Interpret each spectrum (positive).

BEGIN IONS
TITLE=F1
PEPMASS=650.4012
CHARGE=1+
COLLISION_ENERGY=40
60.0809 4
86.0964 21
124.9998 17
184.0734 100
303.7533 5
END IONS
Lipid PC 24:2;O2 (C32H61NO10P, [M]+); chains and positions are not fixed. (p = 0.95). Eluted at 594 s.

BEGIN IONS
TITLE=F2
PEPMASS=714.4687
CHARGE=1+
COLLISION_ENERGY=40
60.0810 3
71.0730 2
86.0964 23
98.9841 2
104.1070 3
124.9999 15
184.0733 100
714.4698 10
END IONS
Ion formula C38H69NO9P+; adduct and structure open. Class: Glycerophospholipids. (p = 0.90). Eluted at 607 s.

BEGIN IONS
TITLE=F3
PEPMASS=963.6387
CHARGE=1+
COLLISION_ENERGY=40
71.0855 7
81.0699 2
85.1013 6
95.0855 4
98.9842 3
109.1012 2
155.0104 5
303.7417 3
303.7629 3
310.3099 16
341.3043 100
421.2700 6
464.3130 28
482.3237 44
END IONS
Ion formula C46H97N2O14P2+; adduct and structure open. Class: Glycerophospholipids. (p = 0.96). Eluted at 592 s.

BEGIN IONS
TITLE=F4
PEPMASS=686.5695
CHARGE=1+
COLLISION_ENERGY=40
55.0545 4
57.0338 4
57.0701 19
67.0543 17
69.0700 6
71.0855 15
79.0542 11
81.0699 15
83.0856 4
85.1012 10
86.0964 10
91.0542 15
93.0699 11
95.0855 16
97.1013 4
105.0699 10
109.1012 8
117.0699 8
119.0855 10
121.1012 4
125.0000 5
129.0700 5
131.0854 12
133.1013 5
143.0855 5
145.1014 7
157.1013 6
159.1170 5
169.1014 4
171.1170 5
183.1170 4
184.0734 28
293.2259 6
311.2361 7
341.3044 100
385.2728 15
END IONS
Ion formula C43H76NO5+; adduct and structure open. Class: Glycerolipids. (p = 1.00). Eluted at 601 s.

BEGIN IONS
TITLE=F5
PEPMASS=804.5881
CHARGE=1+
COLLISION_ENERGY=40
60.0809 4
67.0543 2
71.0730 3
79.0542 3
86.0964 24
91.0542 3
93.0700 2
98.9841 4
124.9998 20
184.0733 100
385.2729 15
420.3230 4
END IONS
Ion formula C47H83NO7P+; adduct and structure open. Class: Glycerophospholipids. (p = 0.98). Eluted at 621 s.

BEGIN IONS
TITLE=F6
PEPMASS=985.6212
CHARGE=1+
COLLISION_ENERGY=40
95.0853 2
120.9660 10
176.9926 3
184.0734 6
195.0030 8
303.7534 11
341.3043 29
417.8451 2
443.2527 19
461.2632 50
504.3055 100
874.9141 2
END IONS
Ion formula C46H96N2NaO14P2+; adduct and structure open. Class: Glycerophospholipids. (p = 0.97). Eluted at 593 s.

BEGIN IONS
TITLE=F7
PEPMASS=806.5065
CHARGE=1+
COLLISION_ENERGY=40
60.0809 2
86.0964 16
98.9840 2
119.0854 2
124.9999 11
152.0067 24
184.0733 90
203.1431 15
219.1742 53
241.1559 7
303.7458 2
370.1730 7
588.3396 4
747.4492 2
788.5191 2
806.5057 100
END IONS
No confident match or formula. Eluted at 612 s.

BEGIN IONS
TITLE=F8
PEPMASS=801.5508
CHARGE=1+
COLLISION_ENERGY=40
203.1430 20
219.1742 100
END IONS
[M+NH4]+, C48H69N3O6, CC(C)(C)c1cc(Cn2c(=O)n(Cc3cc(C(C)(C)C)c(O)c(C(C)(C)C)c3)c(=O)n(Cc3cc(C(C)(C)C)c(O)c(C(C)(C)C)c3)c2=O)cc(C(C)(C)C)c1O, Irganox 3114 [level 2]. Eluted at 612 s.

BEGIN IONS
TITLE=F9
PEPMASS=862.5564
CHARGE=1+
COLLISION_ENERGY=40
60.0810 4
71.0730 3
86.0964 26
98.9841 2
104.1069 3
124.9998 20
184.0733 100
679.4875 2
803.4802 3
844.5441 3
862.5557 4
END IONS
No annotation. Eluted at 604 s.

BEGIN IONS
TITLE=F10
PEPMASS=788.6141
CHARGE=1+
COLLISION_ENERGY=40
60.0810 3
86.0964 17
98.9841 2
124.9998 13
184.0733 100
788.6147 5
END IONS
PC 36:1, C44H86NO8P, [M+H]+; phosphatidylcholine by its class-specific fragments. Only the total of carbons and double bonds is known. Eluted at 599 s.

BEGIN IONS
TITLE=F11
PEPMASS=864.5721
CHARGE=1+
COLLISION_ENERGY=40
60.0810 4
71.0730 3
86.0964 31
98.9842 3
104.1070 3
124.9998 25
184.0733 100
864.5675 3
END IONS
No confident match or formula. Eluted at 616 s.

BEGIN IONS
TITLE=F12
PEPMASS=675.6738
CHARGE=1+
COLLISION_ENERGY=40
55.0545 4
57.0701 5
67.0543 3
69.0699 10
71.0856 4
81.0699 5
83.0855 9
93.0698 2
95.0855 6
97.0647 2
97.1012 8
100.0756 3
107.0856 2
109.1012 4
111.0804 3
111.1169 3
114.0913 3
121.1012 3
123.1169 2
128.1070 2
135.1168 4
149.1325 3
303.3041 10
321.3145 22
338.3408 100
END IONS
Ion formula C44H87N2O2+; adduct and structure open. (p = 0.98). Eluted at 619 s.

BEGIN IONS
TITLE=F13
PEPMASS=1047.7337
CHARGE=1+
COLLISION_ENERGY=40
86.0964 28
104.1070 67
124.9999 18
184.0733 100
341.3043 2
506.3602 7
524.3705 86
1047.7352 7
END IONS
Ion formula C52H109N2O14P2+; adduct and structure open. Class: Glycerophospholipids. (p = 0.99). Eluted at 592 s.

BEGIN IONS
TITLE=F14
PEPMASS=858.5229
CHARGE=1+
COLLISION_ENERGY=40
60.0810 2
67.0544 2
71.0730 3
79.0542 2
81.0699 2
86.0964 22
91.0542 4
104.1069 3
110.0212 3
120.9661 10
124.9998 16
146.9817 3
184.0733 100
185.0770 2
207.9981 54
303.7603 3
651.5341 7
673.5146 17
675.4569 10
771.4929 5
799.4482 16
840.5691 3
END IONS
Ion formula C46H78NNaO10P+; adduct and structure open. Class: Glycerophospholipids. (p = 0.94). Eluted at 617 s.

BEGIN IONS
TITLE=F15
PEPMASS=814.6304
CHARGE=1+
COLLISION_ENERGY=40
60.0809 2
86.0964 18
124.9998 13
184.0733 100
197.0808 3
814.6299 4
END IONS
PC 38:2, C46H88NO8P, [M+H]+; phosphatidylcholine by its class-specific fragments. Eluted at 618 s.

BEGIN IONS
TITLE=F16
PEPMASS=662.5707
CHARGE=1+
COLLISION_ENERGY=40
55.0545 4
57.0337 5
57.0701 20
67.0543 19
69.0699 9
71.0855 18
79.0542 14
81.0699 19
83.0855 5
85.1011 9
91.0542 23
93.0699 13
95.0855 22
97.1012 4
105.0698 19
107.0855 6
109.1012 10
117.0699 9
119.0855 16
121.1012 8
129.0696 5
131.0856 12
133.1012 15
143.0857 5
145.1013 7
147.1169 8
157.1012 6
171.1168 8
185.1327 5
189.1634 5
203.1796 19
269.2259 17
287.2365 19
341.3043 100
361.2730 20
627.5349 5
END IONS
Fragments are those of a diacylglycerol. Mass fits DG 18:0_20:4, C41H72O5, as [M+NH4]+. Eluted at 619 s.

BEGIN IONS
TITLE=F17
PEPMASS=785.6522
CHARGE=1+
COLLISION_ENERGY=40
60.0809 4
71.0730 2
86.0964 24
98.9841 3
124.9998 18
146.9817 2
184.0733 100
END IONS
Lipid SM 40:2;O2 (C45H89N2O6P, [M+H]+); chains and positions are not fixed. (p = 1.00). Eluted at 600 s.

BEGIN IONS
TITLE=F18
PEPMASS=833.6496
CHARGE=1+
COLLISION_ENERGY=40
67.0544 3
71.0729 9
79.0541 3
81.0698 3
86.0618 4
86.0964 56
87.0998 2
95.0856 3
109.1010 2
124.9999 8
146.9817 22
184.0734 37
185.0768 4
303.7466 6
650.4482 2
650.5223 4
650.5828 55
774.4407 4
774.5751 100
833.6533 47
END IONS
Ion C47H91N2NaO6P+, likely [M+Na]+ of C47H91N2O6P; structure open. (p = 0.95). Eluted at 616 s.

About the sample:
Sample origin: Homo sapiens
Mass spectrometer: Thermo Q Exactive HF-X Orbitrap
This injection: method: reversed phase C18, positive mode; treatment: beta-glucan; material: monocytes (cultured cells); chromatography: Reversed phase; ACQUITY UPLC BEH C18 (100 x 2.1mm,1.7um); sample source: Cultured cells
Study: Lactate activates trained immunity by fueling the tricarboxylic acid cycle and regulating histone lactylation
